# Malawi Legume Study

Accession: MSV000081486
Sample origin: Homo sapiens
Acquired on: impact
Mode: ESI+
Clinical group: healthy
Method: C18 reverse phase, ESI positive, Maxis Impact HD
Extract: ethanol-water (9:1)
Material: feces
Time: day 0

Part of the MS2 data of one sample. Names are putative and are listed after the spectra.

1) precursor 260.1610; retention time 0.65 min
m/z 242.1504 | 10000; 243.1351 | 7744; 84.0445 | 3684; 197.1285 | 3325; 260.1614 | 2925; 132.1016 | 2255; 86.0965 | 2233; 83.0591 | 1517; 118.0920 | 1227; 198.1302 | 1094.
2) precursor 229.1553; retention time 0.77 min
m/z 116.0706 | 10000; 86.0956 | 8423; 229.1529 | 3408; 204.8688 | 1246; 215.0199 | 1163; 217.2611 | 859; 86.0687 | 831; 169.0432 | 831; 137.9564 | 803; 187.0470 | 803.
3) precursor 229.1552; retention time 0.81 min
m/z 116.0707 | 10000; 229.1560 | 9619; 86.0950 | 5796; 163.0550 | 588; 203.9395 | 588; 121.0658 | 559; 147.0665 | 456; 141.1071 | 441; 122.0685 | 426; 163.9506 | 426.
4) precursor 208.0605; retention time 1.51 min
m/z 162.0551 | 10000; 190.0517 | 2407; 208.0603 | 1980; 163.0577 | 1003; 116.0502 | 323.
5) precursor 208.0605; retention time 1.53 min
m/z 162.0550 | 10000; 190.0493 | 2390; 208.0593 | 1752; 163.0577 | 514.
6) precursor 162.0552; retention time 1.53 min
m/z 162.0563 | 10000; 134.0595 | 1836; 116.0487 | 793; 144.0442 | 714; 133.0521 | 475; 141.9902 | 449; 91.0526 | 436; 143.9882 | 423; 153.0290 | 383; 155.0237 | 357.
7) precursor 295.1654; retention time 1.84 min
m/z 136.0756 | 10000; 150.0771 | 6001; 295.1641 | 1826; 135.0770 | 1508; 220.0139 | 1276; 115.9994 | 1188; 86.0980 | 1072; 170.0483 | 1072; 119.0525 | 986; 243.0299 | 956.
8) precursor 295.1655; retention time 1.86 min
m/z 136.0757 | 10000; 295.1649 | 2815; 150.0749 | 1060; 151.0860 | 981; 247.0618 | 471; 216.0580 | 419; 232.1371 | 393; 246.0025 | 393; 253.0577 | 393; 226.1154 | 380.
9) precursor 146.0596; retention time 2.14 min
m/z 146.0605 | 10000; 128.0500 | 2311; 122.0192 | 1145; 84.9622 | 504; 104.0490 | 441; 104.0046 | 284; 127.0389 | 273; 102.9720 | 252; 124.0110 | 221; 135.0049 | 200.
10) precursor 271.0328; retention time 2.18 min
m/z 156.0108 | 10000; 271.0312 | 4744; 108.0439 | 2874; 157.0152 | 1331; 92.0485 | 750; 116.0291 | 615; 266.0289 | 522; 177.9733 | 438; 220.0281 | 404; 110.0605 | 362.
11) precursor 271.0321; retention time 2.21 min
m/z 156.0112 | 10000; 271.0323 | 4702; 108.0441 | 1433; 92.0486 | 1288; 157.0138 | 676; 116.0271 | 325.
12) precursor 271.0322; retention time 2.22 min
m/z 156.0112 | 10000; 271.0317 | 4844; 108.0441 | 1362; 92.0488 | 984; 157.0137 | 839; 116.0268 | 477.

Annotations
1 (260.1610): Likely formula C11H21N3O4 ([M+H]+, ion C11H22N3O4+). Estimated probability 0.94.
Peak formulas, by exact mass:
260.1614 = precursor
243.1351 = C11H19N2O4+ (NH3 lost)
242.1504 = C11H20N3O3+ (H2O lost)
197.1285 = C10H17N2O2+ (CH5NO2 lost)
132.1016 = C6H14NO2+
86.0965 = C5H12N+
84.0445 = C4H6NO+
2 (229.1553): Likely formula C11H20N2O3 ([M+H]+, ion C11H21N2O3+). Likely class: Carboxylic acids and derivatives. Estimated probability 0.91.
Chance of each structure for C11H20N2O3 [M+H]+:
11% H-Ile-Pro-OH, CCC(C)C(N)C(=O)N1CCCC1C(=O)O
7% Leucylproline, CC(C)CC(N)C(=O)N1CCCC1C(=O)O
82% something else
Peak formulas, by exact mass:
229.1529 = precursor
116.0706 = C5H10NO2+
86.0956 = C5H12N+
3 (229.1552): Likely formula C11H20N2O3 ([M+H]+, ion C11H21N2O3+). Likely class: Carboxylic acids and derivatives. Estimated probability 0.94.
Chance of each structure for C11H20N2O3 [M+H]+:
20% H-Ile-Pro-OH, CCC(C)C(N)C(=O)N1CCCC1C(=O)O
8% Leucylproline, CC(C)CC(N)C(=O)N1CCCC1C(=O)O
72% something else
Peak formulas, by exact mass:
229.1560 = precursor
121.0658 = C8H9O+
116.0707 = C5H10NO2+
4 (208.0605): Likely formula C10H9NO4 ([M+H]+, ion C10H10NO4+). Estimated probability 0.98.
Chance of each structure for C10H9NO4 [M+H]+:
8% 2-(6-hydroxy-2-oxo-1,3-dihydroindol-3-yl)acetic acid, O=C(O)CC1C(=O)Nc2cc(O)ccc21
7% 2-(7-hydroxy-2-oxo-1,3-dihydroindol-3-yl)acetic acid, O=C(O)CC1C(=O)Nc2c(O)cccc21
5% 2-(5-hydroxy-2-oxo-1,3-dihydroindol-3-yl)acetic acid, O=C(O)CC1C(=O)Nc2ccc(O)cc21 (in silico)
80% something else
Peak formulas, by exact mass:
208.0603 = precursor
190.0517 = C10H8NO3+ (H2O lost)
162.0551 = C9H8NO2+ (CH2O2 lost)
5 (208.0605): The ion is C10H10NO4+. Estimated probability 1.00.
Peak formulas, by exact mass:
208.0593 = precursor
190.0493 = C10H8NO3+ (H2O lost)
162.0550 = C9H8NO2+ (CH2O2 lost)
6 (162.0552): The ion is C9H8NO2+. Possibly formed in the source.
Peak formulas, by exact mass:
162.0563 = precursor
144.0442 = C9H6NO+ (H2O lost)
134.0595 = C8H8NO+ (CO lost)
116.0487 = C8H6N+ (CH2O2 lost)
7 (295.1654): Likely formula C15H22N2O4 ([M+H]+, ion C15H23N2O4+). Likely class: Carboxylic acids and derivatives.
Peak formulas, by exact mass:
295.1641 = precursor
150.0771 = C5H12NO4+
136.0756 = C8H10NO+
135.0770 = C4H11N2O3+
115.9994 = C3H2NO4+
8 (295.1655): Likely formula C15H22N2O4 ([M+H]+, ion C15H23N2O4+). Likely class: Carboxylic acids and derivatives. Estimated probability 0.93.
Peak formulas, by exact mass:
295.1649 = precursor
151.0860 = C8H11N2O+
136.0757 = C8H10NO+
9 (146.0596): The ion is C9H8NO+. Possibly formed in the source. Estimated probability 0.92.
Peak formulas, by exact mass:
146.0605 = precursor
128.0500 = C9H6N+ (H2O lost)
104.0490 = C7H6N+ (C2H2O lost)
10 (271.0328): [M+H]+ of C9H10N4O2S2. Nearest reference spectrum sulfamethizole, Cc1nnc(NS(=O)(=O)c2ccc(N)cc2)s1; the fit is partial, so an isomer is as likely. (Benzenoids / Benzene and substituted derivatives).
Peak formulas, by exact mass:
271.0312 = precursor
156.0108 = C6H6NO2S+
108.0439 = C6H6NO+
92.0485 = C6H6N+
11 (271.0321): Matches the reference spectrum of sulfamethizole. Formula C9H10N4O2S2, ion [M+H]+, structure Cc1nnc(NS(=O)(=O)c2ccc(N)cc2)s1. Class: Benzenoids > Benzene and substituted derivatives.
Peak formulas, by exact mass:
271.0323 = precursor
156.0112 = C6H6NO2S+
116.0271 = C3H6N3S+
108.0441 = C6H6NO+
92.0486 = C6H6N+
12 (271.0322): [M+H]+, C9H10N4O2S2, Cc1nnc(NS(=O)(=O)c2ccc(N)cc2)s1, sulfamethizole [level 2]. Class: Benzenoids > Benzene and substituted derivatives.
Peak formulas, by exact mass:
271.0317 = precursor
156.0112 = C6H6NO2S+
116.0268 = C3H6N3S+
108.0441 = C6H6NO+
92.0488 = C6H6N+
